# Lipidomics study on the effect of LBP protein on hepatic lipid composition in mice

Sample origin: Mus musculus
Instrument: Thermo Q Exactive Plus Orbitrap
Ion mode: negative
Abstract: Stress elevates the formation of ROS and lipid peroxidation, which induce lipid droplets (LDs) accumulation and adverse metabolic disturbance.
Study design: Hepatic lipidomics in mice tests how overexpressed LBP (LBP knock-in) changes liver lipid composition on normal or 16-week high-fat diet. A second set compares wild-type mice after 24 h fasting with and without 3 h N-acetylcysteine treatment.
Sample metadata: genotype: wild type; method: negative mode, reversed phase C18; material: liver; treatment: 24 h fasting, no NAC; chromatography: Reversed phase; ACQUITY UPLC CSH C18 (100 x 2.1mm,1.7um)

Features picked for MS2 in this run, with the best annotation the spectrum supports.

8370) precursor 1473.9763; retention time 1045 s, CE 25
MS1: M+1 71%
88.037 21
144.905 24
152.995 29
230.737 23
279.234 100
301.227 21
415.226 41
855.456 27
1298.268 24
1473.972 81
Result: Unassigned.

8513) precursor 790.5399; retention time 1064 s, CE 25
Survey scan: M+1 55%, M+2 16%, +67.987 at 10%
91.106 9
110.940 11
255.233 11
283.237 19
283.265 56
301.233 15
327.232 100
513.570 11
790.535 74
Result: Ion C45H77NO8P-, likely [M-H]- of C45H78NO8P; structure open. Confidence 0.97.
Assigned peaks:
790.535 = C45H77NO8P- (precursor)
327.232 = C22H31O2-
283.265 = C18H35O2-
255.233 = C16H31O2-

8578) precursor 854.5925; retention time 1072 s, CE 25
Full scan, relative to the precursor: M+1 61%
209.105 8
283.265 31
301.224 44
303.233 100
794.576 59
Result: Ion C47H85NO10P-, likely [M+HCOO]- of C46H84NO8P; structure open. Confidence 0.96.
Assigned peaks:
303.233 = C20H31O2-
283.265 = C18H35O2-

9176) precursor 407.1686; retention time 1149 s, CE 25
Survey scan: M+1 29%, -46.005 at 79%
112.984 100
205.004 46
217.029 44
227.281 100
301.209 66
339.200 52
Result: No confident match or formula.

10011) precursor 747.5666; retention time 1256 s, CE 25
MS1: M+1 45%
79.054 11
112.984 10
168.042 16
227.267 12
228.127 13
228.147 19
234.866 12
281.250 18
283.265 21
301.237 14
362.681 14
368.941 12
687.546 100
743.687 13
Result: sphingomyelin; SM 34:1;O2; C39H79N2O6P; [M+HCOO]-.
Assigned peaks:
228.127 = C14H16N2O-•
79.054 = C6H7-
